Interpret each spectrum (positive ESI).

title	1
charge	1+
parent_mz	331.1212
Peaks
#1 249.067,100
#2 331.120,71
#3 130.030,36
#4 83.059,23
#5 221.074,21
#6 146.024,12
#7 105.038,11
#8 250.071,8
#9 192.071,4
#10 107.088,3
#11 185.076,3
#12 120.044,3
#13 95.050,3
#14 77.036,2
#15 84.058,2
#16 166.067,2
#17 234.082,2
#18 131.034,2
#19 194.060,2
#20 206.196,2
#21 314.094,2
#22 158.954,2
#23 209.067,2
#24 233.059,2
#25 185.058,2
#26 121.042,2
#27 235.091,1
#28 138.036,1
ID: Best structure, with high confidence: Auranthine, O=C1NC2CCc3nc4ccccc4c(=O)n3C2=Nc2ccccc21 (C19H14N4O2, [M+H]+). Likely class: Benzodiazepines. RT 156 s.
Ranked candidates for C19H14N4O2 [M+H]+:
  Auranthine, O=C1NC2CCc3nc4ccccc4c(=O)n3C2=Nc2ccccc21 (1.00)
  none of these (0.00)

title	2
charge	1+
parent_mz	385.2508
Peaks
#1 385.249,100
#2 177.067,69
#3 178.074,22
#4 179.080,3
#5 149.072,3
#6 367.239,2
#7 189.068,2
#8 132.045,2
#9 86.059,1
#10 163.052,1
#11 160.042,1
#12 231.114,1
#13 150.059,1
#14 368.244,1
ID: Likely formula C23H32N2O3 ([M+H]+, ion C23H33N2O3+). Likely class: Isoindoles and derivatives. RT 176 s.
Ranked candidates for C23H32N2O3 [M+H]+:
  CC1CCC2C(C)(C)C(O)CCC2(C)C12Cc1c(O)cc3c(c1O2)CNC3=N (0.20)
  CC1CCC2C(C)(C)C(O)CCC2(C)C12Cc1c(O)cc3c(c1O2)C(N)=NC3 (0.18)
  none of these (0.62)

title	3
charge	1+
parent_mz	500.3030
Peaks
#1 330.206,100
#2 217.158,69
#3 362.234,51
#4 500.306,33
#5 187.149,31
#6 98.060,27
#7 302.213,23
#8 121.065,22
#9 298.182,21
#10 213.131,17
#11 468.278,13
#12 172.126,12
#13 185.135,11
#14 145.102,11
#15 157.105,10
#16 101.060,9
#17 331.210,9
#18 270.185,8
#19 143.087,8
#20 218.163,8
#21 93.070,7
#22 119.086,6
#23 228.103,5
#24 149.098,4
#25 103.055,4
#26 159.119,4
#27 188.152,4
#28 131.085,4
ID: Likely formula C29H41NO6 ([M+H]+, ion C29H42NO6+). RT 258 s.
Ranked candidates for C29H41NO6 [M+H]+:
  CC=CC=CC=CC(=O)OC1C(OC)C2=C(C(=O)N(CCCC(=O)OC)C2)C2(C)CCCC(C)(C)C12 (in silico) (0.21)
  none of these (0.79)

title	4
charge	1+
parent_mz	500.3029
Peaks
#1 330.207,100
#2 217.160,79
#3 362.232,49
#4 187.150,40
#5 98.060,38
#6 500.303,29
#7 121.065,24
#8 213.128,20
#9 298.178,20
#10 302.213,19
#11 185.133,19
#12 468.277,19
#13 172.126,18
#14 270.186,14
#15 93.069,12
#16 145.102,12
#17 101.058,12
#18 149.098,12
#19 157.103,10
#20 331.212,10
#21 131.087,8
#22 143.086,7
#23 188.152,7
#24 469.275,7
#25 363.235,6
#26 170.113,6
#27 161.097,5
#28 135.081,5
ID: Likely formula C29H41NO6 ([M+H]+, ion C29H42NO6+). RT 260 s.
Ranked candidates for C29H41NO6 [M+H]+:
  CC=CC=CC=CC(=O)OC1C(OC)C2=C(C(=O)N(CCCC(=O)OC)C2)C2(C)CCCC(C)(C)C12 (in silico) (0.21)
  none of these (0.79)

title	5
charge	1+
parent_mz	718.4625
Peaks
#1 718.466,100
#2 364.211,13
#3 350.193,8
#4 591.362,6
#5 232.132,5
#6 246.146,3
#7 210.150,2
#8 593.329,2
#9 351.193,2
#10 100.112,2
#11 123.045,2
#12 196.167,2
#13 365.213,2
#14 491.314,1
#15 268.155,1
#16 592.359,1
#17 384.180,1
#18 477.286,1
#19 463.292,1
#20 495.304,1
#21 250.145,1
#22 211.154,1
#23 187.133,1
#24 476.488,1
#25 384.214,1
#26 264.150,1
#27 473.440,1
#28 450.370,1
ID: Likely formula C37H65N3O9 ([M+Na]+, ion C37H65N3NaO9+). Likely class: Peptidomimetics. RT 280 s.
Ranked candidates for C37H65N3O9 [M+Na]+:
  CCC(C)C1C(=O)OC(C(C)C)C(=O)N(C)C(C(C)CC)C(=O)OC(C(C)C)C(=O)N(C)C(C(C)CC)C(=O)OC(CC(C)C)C(=O)N1C (in silico) (0.11)
  CCC(C)C1OC(=O)C(C(C)C)N(C)C(=O)C(C(C)CC)OC(=O)C(C(C)C)N(C)C(=O)C(C(C)CC)OC(=O)C(CC(C)C)N(C)C1=O (0.10)
  CCCCCC1C(=O)OC(C(C)C)C(=O)N(C)C(CCCC)C(=O)OC(C(C)C)C(=O)N(C)C(C(C)CC)C(=O)OC(C(C)C)C(=O)N1C (in silico) (0.04)
  none of these (0.75)

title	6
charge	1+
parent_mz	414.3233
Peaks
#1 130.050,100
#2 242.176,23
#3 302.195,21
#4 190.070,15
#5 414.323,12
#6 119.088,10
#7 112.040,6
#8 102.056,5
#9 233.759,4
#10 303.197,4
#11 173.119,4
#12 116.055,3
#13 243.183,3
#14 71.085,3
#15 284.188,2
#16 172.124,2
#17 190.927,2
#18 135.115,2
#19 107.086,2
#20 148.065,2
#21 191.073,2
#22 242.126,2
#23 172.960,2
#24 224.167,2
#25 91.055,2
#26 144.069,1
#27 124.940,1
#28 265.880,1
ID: Likely formula C23H43NO5 ([M+H]+, ion C23H44NO5+). RT 292 s.

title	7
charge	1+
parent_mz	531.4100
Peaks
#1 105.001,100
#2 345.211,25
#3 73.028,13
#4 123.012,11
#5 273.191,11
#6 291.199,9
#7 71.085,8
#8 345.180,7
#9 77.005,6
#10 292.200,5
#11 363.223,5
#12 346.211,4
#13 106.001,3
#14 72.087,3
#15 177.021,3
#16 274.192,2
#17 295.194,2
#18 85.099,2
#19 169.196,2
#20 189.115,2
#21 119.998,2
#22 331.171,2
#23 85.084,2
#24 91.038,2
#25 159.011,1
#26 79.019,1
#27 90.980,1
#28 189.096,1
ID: Likely formula C30H58O5S ([M+H]+, ion C30H59O5S+). Likely class: Carboxylic acids and derivatives. RT 349 s.
Ranked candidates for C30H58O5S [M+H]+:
  Didodecyl 3,3'-sulphinylbispropionate, CCCCCCCCCCCCOC(=O)CC[S+]([O-])CCC(=O)OCCCCCCCCCCCC (0.44)
  CCCCCCCCCCCCOC(=O)CCSCCC(=O)OCCCCCCC(O)CCCCC (0.04)
  CCCCCCCCCCCCOC(=O)CCSCC(O)C(=O)OCCCCCCCCCCCC (0.03)
  CCCCCCCCCCCCOC(=O)CCSCCC(=O)OCCCCCCCCCCCCO (in silico) (0.03)
  none of these (0.46)

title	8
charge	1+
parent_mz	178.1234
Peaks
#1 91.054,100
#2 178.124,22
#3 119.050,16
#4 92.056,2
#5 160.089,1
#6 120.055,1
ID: The ion is C11H16NO+. RT 470 s.
Ranked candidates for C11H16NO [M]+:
  (2-formylphenyl)methyl-trimethylazanium, C[N+](C)(C)Cc1ccccc1C=O (0.21)
  (4-formylphenyl)methyl-trimethylazanium, C[N+](C)(C)Cc1ccc(C=O)cc1 (0.21)
  trimethyl-(2-oxo-1-phenylethyl)azanium, C[N+](C)(C)C(C=O)c1ccccc1 (0.05)
  trimethyl(phenacyl)azanium, C[N+](C)(C)CC(=O)c1ccccc1 (0.05)
  none of these (0.48)

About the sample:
Instrument: Maxis II HD Bruker q-TOF
Sample: run type: standard
Dataset: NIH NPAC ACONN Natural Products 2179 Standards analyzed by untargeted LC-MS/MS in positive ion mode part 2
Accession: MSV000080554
